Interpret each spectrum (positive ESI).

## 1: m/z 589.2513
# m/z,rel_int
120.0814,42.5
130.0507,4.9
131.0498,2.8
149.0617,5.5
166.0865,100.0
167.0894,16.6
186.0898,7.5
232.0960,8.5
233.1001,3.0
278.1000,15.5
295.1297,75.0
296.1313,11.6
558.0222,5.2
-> The ion is C28H37N4O10+. Class: Carboxylic acids and derivatives. Eluted at 87 s.
Peak assignments: 295.1297: C14H19N2O5+; 278.1000: C9H16N3O7+; 166.0865: C9H12NO2+; 130.0507: C5H8NO3+; 120.0814: C8H10N+

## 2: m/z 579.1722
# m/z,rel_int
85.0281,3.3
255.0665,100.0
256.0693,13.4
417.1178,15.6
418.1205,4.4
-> Likely formula C27H30O14 ([M+H]+, ion C27H31O14+). Eluted at 177 s.
Peak assignments: 417.1178: C21H21O9+; 255.0665: C15H11O4+

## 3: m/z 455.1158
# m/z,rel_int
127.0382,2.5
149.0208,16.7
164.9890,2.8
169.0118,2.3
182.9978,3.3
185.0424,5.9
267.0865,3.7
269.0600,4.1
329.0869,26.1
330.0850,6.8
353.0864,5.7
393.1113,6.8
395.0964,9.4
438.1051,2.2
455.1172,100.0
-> Neutral formula C18H24O12 ([M+Na]+); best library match Licoagroside B, SMILES OC(C)(CC(=O)O)CC(=O)OCC1OC(Oc2c(C)occc2=O)C(O)C(O)C1O. Regioisomers cannot be ruled out by MS2. Belongs to Lipids and lipid-like molecules > Saccharolipids. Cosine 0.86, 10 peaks. Eluted at 183 s.
Peak assignments: 455.1172: precursor; 395.0964: C16H20NaO10+; 329.0869: C14H17O9+; 267.0865: C13H15O6+; 185.0424: C6H10NaO5+; 149.0208: C6H6NaO3+

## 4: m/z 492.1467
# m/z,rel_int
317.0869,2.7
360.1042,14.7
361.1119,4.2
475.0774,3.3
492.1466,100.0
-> Likely formula C21H27NO11 ([M+Na]+, ion C21H27NNaO11+). Eluted at 185 s.
Candidates for C21H27NO11 [M+Na]+, with the chance of each: O=C(Cc1c[nH]c2ccccc12)OC1C(O)C(O)C(OC2OCC(O)C(O)C2O)C(O)C1O (10%); not listed (90%)
Peak assignments: 492.1466: precursor; 361.1119: C13H22NaO10+; 317.0869: C13H17O9+

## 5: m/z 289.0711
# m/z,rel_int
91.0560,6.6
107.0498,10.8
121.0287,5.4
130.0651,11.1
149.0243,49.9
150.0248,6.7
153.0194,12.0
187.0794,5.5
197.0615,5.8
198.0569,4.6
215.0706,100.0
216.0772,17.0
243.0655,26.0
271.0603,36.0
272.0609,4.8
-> Level 3: C15H12O6 | [M+H]+ | Dihydrokaempferol or isomer | O=C1c2c(O)cc(O)cc2OC(c2ccc(O)cc2)C1O The spectrum does not separate it from Maesopsin (O=C1c2c(O)cc(O)cc2OC1(O)Cc1ccc(O)cc1). Belongs to Phenylpropanoids and polyketides / Flavonoids. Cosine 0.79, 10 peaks. Eluted at 187 s.
Peak assignments: 271.0603: C15H11O5+; 243.0655: C14H11O4+; 215.0706: C13H11O3+; 153.0194: C7H5O4+; 149.0243: C8H5O3+; 121.0287: C7H5O2+; 107.0498: C7H7O+

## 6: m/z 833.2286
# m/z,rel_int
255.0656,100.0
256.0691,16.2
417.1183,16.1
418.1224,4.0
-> The ion is C42H41O18+. Eluted at 209 s.
Candidates for C21H20O9 [2M+H]+, with the chance of each: Daidzin, O=c1c(-c2ccc(O)cc2)coc2cc(OC3OC(CO)C(O)C(O)C3O)ccc12 (30%); O=c1cc(-c2ccccc2)oc2cc(OC3OC(CO)C(O)C(O)C3O)cc(O)c12 (11%); Toringin, O=c1cc(-c2ccccc2)oc2cc(O)cc(OC3OC(CO)C(O)C(O)C3O)c12 (3%); O=c1cc(-c2ccc(OC3OC(CO)C(O)C(O)C3O)c(O)c2)oc2ccccc12 (3%); not listed (53%)
Peak assignments: 417.1183: C21H21O9+; 255.0656: C15H11O4+

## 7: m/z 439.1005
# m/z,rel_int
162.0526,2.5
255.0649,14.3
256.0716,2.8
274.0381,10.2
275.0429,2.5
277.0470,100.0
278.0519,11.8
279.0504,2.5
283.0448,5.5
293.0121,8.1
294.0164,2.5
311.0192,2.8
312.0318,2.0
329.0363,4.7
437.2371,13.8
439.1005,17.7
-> Likely formula C21H20O9 ([M+Na]+, ion C21H20NaO9+). Eluted at 210 s.
Candidates for C21H20O9 [M+Na]+, with the chance of each: Daidzin, O=c1c(-c2ccc(O)cc2)coc2cc(OC3OC(CO)C(O)C(O)C3O)ccc12 (30%); not listed (70%)
Peak assignments: 439.1005: precursor; 283.0448: C12H11O8+; 277.0470: C15H10NaO4+

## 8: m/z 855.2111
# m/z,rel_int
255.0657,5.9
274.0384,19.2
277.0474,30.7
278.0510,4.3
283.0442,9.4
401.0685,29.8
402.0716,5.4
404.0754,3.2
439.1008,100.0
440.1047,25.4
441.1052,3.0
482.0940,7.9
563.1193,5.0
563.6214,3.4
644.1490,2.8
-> The ion is C42H40NaO18+. Eluted at 210 s.
Peak assignments: 439.1008: C21H20NaO9+; 283.0442: C10H12NaO8+; 277.0474: C15H10NaO4+; 255.0657: C15H11O4+

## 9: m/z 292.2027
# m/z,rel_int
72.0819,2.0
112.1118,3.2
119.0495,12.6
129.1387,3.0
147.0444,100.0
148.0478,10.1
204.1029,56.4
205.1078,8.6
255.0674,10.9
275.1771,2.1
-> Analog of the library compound (NCCCCNCCCNC(=O)C=Cc1ccccc1); mass difference +15.9949, +O. That gives C16H25N3O2 ([M+H]+). The formula is firmer than the structure. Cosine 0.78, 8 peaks. Eluted at 229 s.
Peak assignments: 275.1771: C16H23N2O2+; 204.1029: C12H14NO2+; 147.0444: C9H7O2+; 119.0495: C8H7O+; 112.1118: C7H14N+; 72.0819: C4H10N+

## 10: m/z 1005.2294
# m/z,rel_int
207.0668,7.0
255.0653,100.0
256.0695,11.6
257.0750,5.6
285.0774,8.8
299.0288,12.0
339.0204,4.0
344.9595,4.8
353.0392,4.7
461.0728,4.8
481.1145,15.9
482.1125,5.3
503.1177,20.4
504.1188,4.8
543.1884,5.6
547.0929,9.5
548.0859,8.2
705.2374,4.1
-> The ion is C48H45O24+. Eluted at 237 s.
Candidates for C24H22O12 [2M+H]+, with the chance of each: Malonyldaidzin, O=C(O)CC(=O)OCC1OC(Oc2ccc3c(=O)c(-c4ccc(O)cc4)coc3c2)C(O)C(O)C1O (30%); O=C(O)CC(=O)OCC1OC(Oc2cc(O)c3c(=O)cc(-c4ccccc4)oc3c2)C(O)C(O)C1O (4%); not listed (66%)
Peak assignments: 705.2374: C41H37O11+; 481.1145: C25H21O10+; 461.0728: C21H17O12+; 344.9595: C7H5O16+; 339.0204: C10H11O13+; 285.0774: C16H13O5+; 255.0653: C15H11O4+

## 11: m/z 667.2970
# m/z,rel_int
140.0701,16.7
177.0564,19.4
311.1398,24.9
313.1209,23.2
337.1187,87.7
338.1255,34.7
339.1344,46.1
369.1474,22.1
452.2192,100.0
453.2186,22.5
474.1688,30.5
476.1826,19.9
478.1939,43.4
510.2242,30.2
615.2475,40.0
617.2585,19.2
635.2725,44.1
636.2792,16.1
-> Likely formula C34H42N4O10 ([M+H]+, ion C34H43N4O10+). Class: Tetrapyrroles and derivatives. Eluted at 245 s.
Candidates for C34H42N4O10 [M+H]+, with the chance of each: COC(=O)C1C(=O)c2c([nH]c(CC3NC(=O)C(C)=C3CCO)c2C)C1c1[nH]c(CC2NC(=O)C(C(O)CO)=C2C)c(C)c1CCC(=O)O (in silico) (16%); not listed (84%)
Peak assignments: 636.2792: C33H40N4O9+•; 635.2725: C33H39N4O9+; 615.2475: C33H35N4O8+; 510.2242: C27H32N3O7+; 476.1826: C26H26N3O6+; 453.2186: C29H29N2O3+; 452.2192: C25H30N3O5+; 369.1474: C23H19N3O2+•; 339.1344: C19H19N2O4+; 338.1255: C16H20NO7+; 337.1187: C19H17N2O4+; 313.1209: C20H15N3O+•; 311.1398: C18H19N2O3+

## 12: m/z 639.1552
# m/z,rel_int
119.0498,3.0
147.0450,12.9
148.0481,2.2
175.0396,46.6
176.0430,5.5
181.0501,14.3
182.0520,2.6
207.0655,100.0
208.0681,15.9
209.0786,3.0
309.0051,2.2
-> The ion is C28H31O17+. Class: Organooxygen compounds. Eluted at 246 s.
Peak assignments: 207.0655: C11H11O4+; 181.0501: C9H9O4+; 175.0396: C10H7O3+; 147.0450: C9H7O2+

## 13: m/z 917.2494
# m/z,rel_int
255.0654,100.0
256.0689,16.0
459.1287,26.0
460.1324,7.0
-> The ion is C46H45O20+. Eluted at 248 s.
Peak assignments: 459.1287: C23H23O10+; 255.0654: C15H11O4+

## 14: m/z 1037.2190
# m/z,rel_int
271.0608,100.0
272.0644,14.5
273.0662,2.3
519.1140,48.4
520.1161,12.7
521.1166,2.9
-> The ion is C48H45O26+. Eluted at 253 s.
Candidates for C24H22O13 [2M+H]+, with the chance of each: O=C(O)CC(=O)OCC1OC(Oc2cc(O)c3c(=O)cc(-c4ccc(O)cc4)oc3c2)C(O)C(O)C1O (10%); Malonylgenistin, O=C(O)CC(=O)OCC1OC(Oc2cc(O)c3c(=O)c(-c4ccc(O)cc4)coc3c2)C(O)C(O)C1O (5%); not listed (85%)
Peak assignments: 519.1140: C24H23O13+; 271.0608: C15H11O5+

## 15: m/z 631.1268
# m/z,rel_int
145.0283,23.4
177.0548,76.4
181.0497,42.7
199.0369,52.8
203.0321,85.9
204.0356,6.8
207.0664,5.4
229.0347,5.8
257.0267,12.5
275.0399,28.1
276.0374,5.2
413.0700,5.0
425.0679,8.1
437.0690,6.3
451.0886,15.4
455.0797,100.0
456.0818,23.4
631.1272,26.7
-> Likely formula C27H28O16 ([M+Na]+, ion C27H28NaO16+). Eluted at 254 s.
Peak assignments: 631.1272: precursor; 455.0797: C17H20NaO13+; 451.0886: C20H19O12+; 437.0690: C17H18NaO12+; 425.0679: C25H13O7+; 413.0700: C15H18NaO12+; 275.0399: C10H11O9+; 257.0267: C8H10NaO8+; 229.0347: C9H9O7+; 207.0664: C11H11O4+; 203.0321: C9H8NaO4+; 199.0369: C10H8NaO3+; 181.0497: C9H9O4+; 177.0548: C10H9O3+; 145.0283: C9H5O2+

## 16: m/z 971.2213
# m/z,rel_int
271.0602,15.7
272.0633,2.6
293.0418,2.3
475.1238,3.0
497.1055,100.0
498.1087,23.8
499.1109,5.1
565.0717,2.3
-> The ion is C46H44NaO22+. Eluted at 269 s.
Peak assignments: 271.0602: C15H11O5+

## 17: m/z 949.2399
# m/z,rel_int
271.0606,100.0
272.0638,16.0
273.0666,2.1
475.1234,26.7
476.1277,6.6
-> The ion is C46H45O22+. Eluted at 269 s.
Candidates for C23H22O11 [2M+H]+, with the chance of each: Acetylgenistin, CC(=O)OCC1OC(Oc2cc(O)c3c(=O)c(-c4ccc(O)cc4)coc3c2)C(O)C(O)C1O (7%); Apigenin 7-O-(6''-O-acetylglucoside), CC(=O)OCC1OC(Oc2cc(O)c3c(=O)cc(-c4ccc(O)cc4)oc3c2)C(O)C(O)C1O (4%); not listed (89%)
Peak assignments: 475.1234: C23H23O11+; 271.0606: C15H11O5+

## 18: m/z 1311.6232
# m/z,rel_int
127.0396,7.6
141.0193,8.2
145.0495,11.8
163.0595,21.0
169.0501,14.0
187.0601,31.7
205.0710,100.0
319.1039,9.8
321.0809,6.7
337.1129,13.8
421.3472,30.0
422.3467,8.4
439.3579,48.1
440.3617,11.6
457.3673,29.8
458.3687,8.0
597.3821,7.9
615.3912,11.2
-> The ion is C61H99O30+. Class: Organooxygen compounds. Eluted at 274 s.
Peak assignments: 457.3673: C30H49O3+; 439.3579: C30H47O2+; 421.3472: C30H45O+; 337.1129: C13H21O10+; 319.1039: C13H19O9+; 205.0710: C8H13O6+; 187.0601: C8H11O5+; 169.0501: C8H9O4+; 145.0495: C6H9O4+; 141.0193: C6H5O4+; 127.0396: C6H7O3+

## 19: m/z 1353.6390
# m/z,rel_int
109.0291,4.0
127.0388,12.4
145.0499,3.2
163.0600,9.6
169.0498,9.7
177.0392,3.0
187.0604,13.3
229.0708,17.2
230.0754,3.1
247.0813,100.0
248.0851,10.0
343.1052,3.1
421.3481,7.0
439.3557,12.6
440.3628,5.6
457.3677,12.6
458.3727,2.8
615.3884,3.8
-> The ion is C63H101O31+. Class: Organooxygen compounds. Eluted at 282 s.
Peak assignments: 457.3677: C30H49O3+; 421.3481: C30H45O+; 247.0813: C10H15O7+; 229.0708: C10H13O6+; 187.0604: C8H11O5+; 169.0498: C8H9O4+; 163.0600: C6H11O5+; 127.0388: C6H7O3+; 109.0291: C6H5O2+

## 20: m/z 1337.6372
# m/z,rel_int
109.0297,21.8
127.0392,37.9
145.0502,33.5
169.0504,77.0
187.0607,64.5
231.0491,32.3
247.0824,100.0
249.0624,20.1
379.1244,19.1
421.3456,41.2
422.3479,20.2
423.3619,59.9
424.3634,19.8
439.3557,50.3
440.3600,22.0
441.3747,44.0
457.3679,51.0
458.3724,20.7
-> The ion is C63H101O30+. Eluted at 291 s.
Peak assignments: 457.3679: C30H49O3+; 441.3747: C30H49O2+; 423.3619: C30H47O+; 379.1244: C15H23O11+; 247.0824: C10H15O7+; 187.0607: C8H11O5+; 169.0504: C8H9O4+; 145.0502: C6H9O4+; 127.0392: C6H7O3+; 109.0297: C6H5O2+

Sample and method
Source given for the study: food metagenome
Acquired on: maXis
Study design: Untargeted LC-MS/MS of peanut-based food products (peanut powder with amylase, corn-soy blends, ready-to-use supplementary food) extracted with ethanol or methanol. The design compares extraction solvents across products.
Preparation in this study: Food powders extracted with ethanol or methanol (10x dilution); C18 reversed-phase UHPLC, Bruker maXis Impact QTOF, positive mode LC-MS/MS.
Material: peanut powder with amylase
Extract: methanol
Method: C18 RP-UHPLC maXis positive
Title: Peanut powders and RUSF
